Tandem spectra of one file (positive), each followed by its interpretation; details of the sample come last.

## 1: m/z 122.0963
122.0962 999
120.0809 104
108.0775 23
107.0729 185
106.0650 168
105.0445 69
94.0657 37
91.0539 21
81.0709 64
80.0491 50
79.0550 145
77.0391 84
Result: The ion is C8H12N+. Likely class: Pyridines and derivatives. Confidence 1.00. RT 7.6 min.
Peaks: 77.0391: C6H5+ | 79.0550: C6H7+ | 80.0491: C5H6N+ | 91.0539: C7H7+ | 94.0657: C6H8N+ | 106.0650: C7H8N+ | 107.0729: C7H9N+• | 122.0962: C8H12N+ precursor

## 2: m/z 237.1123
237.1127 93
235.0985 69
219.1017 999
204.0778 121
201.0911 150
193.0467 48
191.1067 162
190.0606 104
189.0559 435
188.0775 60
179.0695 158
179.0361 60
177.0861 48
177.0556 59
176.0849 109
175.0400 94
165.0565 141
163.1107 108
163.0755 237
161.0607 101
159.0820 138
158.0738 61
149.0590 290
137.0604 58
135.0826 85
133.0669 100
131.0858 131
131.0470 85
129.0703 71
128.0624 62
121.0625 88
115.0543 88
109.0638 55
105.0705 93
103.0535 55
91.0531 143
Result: C13H17O4+; most likely C13H16O4 as [M+H]+. No structure assigned. Confidence 0.94. RT 4.0 min.
Peaks: 103.0535: C8H7+ | 105.0705: C8H9+ | 109.0638: C7H9O+ | 115.0543: C9H7+ | 129.0703: C10H9+ | 131.0858: C10H11+ | 149.0590: C9H9O2+ | 163.0755: C10H11O2+ | 163.1107: C11H15O+ | 177.0556: C10H9O3+ | 179.0695: C10H11O3+ | 191.1067: C12H15O2+ | 201.0911: C13H13O2+ | 204.0778: C12H12O3+• | 219.1017: C13H15O3+

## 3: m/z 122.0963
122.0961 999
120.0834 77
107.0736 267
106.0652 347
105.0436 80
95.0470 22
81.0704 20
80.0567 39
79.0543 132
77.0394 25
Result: C8H12N+; most likely C8H11N as [M+H]+. No structure assigned. Likely class: Pyridines and derivatives. Confidence 1.00. RT 7.5 min.
Peaks: 77.0394: C6H5+ | 79.0543: C6H7+ | 81.0704: C6H9+ | 106.0652: C7H8N+ | 107.0736: C7H9N+• | 122.0961: C8H12N+ precursor
Chance of each structure for C8H11N [M+H]+: 2,4,6-Trimethylpyridine, Cc1cc(C)nc(C)c1, p=0.38 | 2,3,6-trimethylpyridine, Cc1ccc(C)c(C)n1, p=0.04 | none of these, p=0.58

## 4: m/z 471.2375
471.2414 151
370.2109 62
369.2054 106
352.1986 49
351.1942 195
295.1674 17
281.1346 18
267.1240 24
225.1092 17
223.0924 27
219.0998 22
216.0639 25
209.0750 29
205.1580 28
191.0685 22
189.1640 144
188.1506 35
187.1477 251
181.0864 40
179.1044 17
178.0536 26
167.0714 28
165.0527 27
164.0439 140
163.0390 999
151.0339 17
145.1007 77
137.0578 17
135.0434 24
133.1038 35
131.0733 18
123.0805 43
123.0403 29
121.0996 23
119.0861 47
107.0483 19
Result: The ion is C27H35O7+. Likely class: Benzofurans. Confidence 0.99. RT 4.6 min.
Peaks: 119.0861: C9H11+ | 123.0805: C8H11O+ | 145.1007: C11H13+ | 163.0390: C9H7O3+ | 187.1477: C14H19+ | 189.1640: C14H21+ | 351.1942: C23H27O3+ | 369.2054: C23H29O4+ | 471.2414: C27H35O7+ precursor

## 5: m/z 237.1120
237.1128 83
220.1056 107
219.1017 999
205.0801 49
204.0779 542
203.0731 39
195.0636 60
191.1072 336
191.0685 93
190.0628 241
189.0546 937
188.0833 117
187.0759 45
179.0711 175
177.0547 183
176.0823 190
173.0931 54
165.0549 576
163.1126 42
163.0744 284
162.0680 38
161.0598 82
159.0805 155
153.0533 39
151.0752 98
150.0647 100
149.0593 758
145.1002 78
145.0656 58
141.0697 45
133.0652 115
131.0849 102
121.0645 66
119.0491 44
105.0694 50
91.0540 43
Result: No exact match. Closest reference: 1-(3-ethyl-2,4-dihydroxy-6-methoxyphenyl)butan-1-one, CCCC(=O)c1c(OC)cc(O)c(CC)c1O ([M+H]+ 239.1278), shifted by -2.0157 (-H2). Likely C13H16O4, observed as [M+H]+. The scaffold is a hypothesis. RT 3.3 min.
Peaks: 91.0540: C7H7+ | 105.0694: C8H9+ | 119.0491: C8H7O+ | 121.0645: C8H9O+ | 133.0652: C9H9O+ | 145.0656: C10H9O+ | 149.0593: C9H9O2+ | 151.0752: C9H11O2+ | 159.0805: C11H11O+ | 161.0598: C10H9O2+ | 163.0744: C10H11O2+ | 165.0549: C9H9O3+ | 177.0547: C10H9O3+ | 179.0711: C10H11O3+ | 187.0759: C12H11O2+ | 189.0546: C11H9O3+ | 190.0628: C11H10O3+• | 191.1072: C12H15O2+ | 204.0779: C12H12O3+• | 219.1017: C13H15O3+

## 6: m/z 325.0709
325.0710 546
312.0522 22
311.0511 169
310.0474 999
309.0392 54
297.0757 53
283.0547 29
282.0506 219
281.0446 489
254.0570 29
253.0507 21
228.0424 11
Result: [M+H]+, C18H12O6, COc1cc2c(c3oc4cccc(O)c4c(=O)c13)C1C=COC1O2, Sterigmatocystin [level 2]. RT 4.5 min.
Peaks: 281.0446: C16H9O5+ | 297.0757: C17H13O5+ | 309.0392: C17H9O6+ | 310.0474: C17H10O6+• | 325.0710: C18H13O6+ precursor

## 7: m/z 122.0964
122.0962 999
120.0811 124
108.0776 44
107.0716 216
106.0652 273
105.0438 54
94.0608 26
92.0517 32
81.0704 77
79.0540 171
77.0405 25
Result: C8H12N+; most likely C8H11N as [M+H]+. No structure assigned. Likely class: Pyridines and derivatives. Confidence 1.00. RT 7.6 min.
Peaks: 79.0540: C6H7+ | 81.0704: C6H9+ | 106.0652: C7H8N+ | 122.0962: C8H12N+ precursor
Chance of each structure for C8H11N [M+H]+: 2,4,6-Trimethylpyridine, Cc1cc(C)nc(C)c1, p=0.38 | 2,3,6-trimethylpyridine, Cc1ccc(C)c(C)n1, p=0.04 | none of these, p=0.58

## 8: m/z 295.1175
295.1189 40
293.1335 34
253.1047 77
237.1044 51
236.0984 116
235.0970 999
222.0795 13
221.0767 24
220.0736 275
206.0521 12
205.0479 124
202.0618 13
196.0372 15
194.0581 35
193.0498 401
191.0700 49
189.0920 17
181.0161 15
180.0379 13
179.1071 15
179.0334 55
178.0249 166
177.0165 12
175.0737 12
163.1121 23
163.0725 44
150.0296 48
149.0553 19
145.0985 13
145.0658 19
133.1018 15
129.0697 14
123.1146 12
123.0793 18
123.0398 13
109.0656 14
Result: C15H19O6+; most likely C15H18O6 as [M+H]+. No structure assigned. Confidence 0.94. RT 3.5 min.
Peaks: 179.0334: C9H7O4+ | 191.0700: C11H11O3+ | 193.0498: C10H9O4+ | 220.0736: C12H12O4+• | 235.0970: C13H15O4+ | 295.1189: C15H19O6+ precursor
Chance of each structure for C15H18O6 [M+H]+: COc1cc(O)c(CCOC(C)=O)c2c1C(=O)CC(C)O2, p=0.45 | COc1cc2c(c(O)c1CCOC(C)=O)C(=O)CC(C)O2, p=0.07 | COc1cc(OC(C)=O)c(CCO)c2c1C(=O)CC(C)O2, p=0.04 | Pyrenochaetic acid F, COc1cc(C(=O)O)cc(C)c1C(=O)CCCOC(C)=O, p=0.04 | none of these, p=0.40

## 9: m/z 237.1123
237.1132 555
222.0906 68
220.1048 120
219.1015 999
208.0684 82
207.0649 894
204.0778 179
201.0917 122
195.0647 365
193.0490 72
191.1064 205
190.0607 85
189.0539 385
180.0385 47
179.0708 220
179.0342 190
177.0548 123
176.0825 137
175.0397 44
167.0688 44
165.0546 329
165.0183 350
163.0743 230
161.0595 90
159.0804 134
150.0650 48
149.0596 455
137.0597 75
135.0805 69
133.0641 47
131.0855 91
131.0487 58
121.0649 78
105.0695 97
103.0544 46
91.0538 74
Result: C13H17O4+; most likely C13H16O4 as [M+H]+. No structure assigned. Confidence 0.92. RT 3.7 min.
Peaks: 91.0538: C7H7+ | 103.0544: C8H7+ | 105.0695: C8H9+ | 121.0649: C8H9O+ | 131.0487: C9H7O+ | 131.0855: C10H11+ | 133.0641: C9H9O+ | 135.0805: C9H11O+ | 149.0596: C9H9O2+ | 159.0804: C11H11O+ | 161.0595: C10H9O2+ | 163.0743: C10H11O2+ | 165.0183: C8H5O4+ | 165.0546: C9H9O3+ | 175.0397: C10H7O3+ | 176.0825: C11H12O2+• | 177.0548: C10H9O3+ | 179.0342: C9H7O4+ | 179.0708: C10H11O3+ | 189.0539: C11H9O3+ | 191.1064: C12H15O2+ | 193.0490: C10H9O4+ | 195.0647: C10H11O4+ | 201.0917: C13H13O2+ | 204.0778: C12H12O3+• | 207.0649: C11H11O4+ | 219.1015: C13H15O3+

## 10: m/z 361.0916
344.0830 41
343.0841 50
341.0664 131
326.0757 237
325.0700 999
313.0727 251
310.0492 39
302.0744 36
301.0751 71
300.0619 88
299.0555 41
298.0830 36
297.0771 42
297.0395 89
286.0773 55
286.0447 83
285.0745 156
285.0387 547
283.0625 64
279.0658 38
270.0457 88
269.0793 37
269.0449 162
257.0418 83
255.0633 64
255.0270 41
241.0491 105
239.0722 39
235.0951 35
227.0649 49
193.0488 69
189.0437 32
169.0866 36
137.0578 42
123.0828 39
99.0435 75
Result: C18H17O8+; most likely C18H16O8 as [M+H]+. No structure assigned. Confidence 0.96. RT 3.5 min.
Peaks: 99.0435: C5H7O2+ | 193.0488: C10H9O4+ | 241.0491: C14H9O4+ | 269.0449: C15H9O5+ | 285.0387: C15H9O6+ | 297.0395: C16H9O6+ | 299.0555: C16H11O6+ | 325.0700: C18H13O6+
Chance of each structure for C18H16O8 [M+H]+: versiconol, O=C1c2cc(O)cc(O)c2C(=O)c2c1cc(O)c(C(CO)CCO)c2O, p=0.46 | none of these, p=0.54

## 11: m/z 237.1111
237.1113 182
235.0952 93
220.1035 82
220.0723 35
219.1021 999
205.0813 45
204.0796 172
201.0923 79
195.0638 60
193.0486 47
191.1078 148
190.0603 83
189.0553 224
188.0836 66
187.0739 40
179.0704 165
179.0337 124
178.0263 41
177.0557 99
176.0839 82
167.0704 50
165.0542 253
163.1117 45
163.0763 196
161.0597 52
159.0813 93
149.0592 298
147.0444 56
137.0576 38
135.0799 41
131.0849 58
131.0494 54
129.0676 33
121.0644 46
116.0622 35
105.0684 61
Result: C13H17O4+; most likely C13H16O4 as [M+H]+. No structure assigned. Confidence 0.95. RT 3.7 min.
Peaks: 121.0644: C8H9O+ | 131.0494: C9H7O+ | 131.0849: C10H11+ | 135.0799: C9H11O+ | 147.0444: C9H7O2+ | 149.0592: C9H9O2+ | 159.0813: C11H11O+ | 161.0597: C10H9O2+ | 163.1117: C11H15O+ | 165.0542: C9H9O3+ | 167.0704: C9H11O3+ | 179.0337: C9H7O4+ | 179.0704: C10H11O3+ | 189.0553: C11H9O3+ | 193.0486: C10H9O4+ | 219.1021: C13H15O3+

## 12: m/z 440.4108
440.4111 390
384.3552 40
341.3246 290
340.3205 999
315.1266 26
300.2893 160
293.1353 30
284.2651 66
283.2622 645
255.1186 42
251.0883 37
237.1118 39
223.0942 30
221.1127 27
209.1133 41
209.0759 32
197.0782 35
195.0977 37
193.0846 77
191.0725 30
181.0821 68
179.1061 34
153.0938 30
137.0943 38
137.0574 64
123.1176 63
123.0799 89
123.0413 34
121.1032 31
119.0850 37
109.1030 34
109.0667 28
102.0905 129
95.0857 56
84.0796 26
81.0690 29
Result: C27H54NO3+; most likely C27H53NO3 as [M+H]+. No structure assigned. Likely class: Fatty Acyls. Confidence 0.92. RT 5.2 min.
Peaks: 95.0857: C7H11+ | 102.0905: C5H12NO+ | 123.0799: C8H11O+ | 123.1176: C9H15+ | 283.2622: C18H35O2+ | 300.2893: C18H38NO2+ | 340.3205: C21H42NO2+ | 440.4111: C27H54NO3+ precursor
Chance of each structure for C27H53NO3 [M+H]+: CCCCCCCCCCCCCCCC(=O)OCCN1C(C)(C)CC(O)CC1(C)C (in silico), p=0.21 | none of these, p=0.79

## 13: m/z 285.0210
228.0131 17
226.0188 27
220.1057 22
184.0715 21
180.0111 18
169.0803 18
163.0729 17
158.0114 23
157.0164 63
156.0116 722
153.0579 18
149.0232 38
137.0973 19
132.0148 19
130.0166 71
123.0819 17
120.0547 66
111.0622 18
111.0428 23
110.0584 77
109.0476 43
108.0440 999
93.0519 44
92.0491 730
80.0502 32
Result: [M+H]+ of Sulfachloropyridazine (C10H9ClN4O2S); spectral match. Nc1ccc(S(=O)(=O)Nc2ccc(Cl)nn2)cc1. RT 2.8 min.
Peaks: 80.0502: C5H6N+ | 92.0491: C6H6N+ from *c1ccc(N)cc1 | 108.0440: C6H6NO+ | 120.0547: C6H6N3+ | 130.0166: C4H5ClN3+ from *Nc1ccc(Cl)nn1 | 156.0116: C6H6NO2S+ from *S(=O)(=O)c1ccc(N)cc1

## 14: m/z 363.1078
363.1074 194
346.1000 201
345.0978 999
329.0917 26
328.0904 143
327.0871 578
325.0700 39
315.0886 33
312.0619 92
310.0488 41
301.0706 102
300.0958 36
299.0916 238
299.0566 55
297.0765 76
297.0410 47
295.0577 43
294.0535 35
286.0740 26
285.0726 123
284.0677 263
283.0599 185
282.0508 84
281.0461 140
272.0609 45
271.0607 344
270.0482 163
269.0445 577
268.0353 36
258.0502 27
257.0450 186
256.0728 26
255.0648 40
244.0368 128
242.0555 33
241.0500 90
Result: C18H19O8+; most likely C18H18O8 as [M+H]+. No structure assigned. Likely class: Benzopyrans. Confidence 0.97. RT 3.1 min.
Peaks: 241.0500: C14H9O4+ | 244.0368: C13H8O5+• | 257.0450: C14H9O5+ | 269.0445: C15H9O5+ | 271.0607: C15H11O5+ | 283.0599: C16H11O5+ | 284.0677: C16H12O5+• | 297.0765: C17H13O5+ | 299.0916: C17H15O5+ | 301.0706: C16H13O6+ | 327.0871: C18H15O6+ | 345.0978: C18H17O7+ | 363.1074: C18H19O8+ precursor
Chance of each structure for C18H18O8 [M+H]+: Secosterigmatocystin, COc1cc(O)c(C(CO)C(O)CO)c2oc3cccc(O)c3c(=O)c12, p=0.30 | none of these, p=0.70

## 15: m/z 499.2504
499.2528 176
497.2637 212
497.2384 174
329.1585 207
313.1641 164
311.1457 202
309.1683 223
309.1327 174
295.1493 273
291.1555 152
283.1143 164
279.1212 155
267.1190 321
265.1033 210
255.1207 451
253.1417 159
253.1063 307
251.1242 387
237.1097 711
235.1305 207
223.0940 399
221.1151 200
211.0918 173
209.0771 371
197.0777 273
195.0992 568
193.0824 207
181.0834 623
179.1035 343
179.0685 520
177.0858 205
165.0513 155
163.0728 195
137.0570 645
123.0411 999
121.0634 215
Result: No confident match or formula. RT 7.8 min.

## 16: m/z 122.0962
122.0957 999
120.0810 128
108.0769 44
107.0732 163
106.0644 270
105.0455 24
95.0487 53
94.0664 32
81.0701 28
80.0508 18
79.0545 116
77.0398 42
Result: C8H12N+; most likely C8H11N as [M+H]+. No structure assigned. Likely class: Pyridines and derivatives. Confidence 1.00. RT 8.2 min.
Peaks: 79.0545: C6H7+ | 81.0701: C6H9+ | 106.0644: C7H8N+ | 107.0732: C7H9N+• | 122.0957: C8H12N+ precursor
Chance of each structure for C8H11N [M+H]+: 2,4,6-Trimethylpyridine, Cc1cc(C)nc(C)c1, p=0.38 | 2,3,6-trimethylpyridine, Cc1ccc(C)c(C)n1, p=0.04 | none of these, p=0.58

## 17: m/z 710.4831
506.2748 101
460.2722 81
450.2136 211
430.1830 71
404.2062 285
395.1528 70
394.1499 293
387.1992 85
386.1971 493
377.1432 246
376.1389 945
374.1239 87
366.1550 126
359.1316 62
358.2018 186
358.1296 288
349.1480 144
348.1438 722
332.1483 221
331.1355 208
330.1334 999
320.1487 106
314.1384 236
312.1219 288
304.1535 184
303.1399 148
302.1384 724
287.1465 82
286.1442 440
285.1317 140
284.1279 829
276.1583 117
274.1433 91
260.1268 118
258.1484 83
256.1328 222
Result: No confident match or formula. RT 6.6 min.

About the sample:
Organism or sample type: Devriesia strelitziicola
Instrument: impact HD
Preparation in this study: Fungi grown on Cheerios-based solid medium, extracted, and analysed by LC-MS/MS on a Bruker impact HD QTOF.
Material: fungal culture extract
Medium: Cheerios-based medium
Project: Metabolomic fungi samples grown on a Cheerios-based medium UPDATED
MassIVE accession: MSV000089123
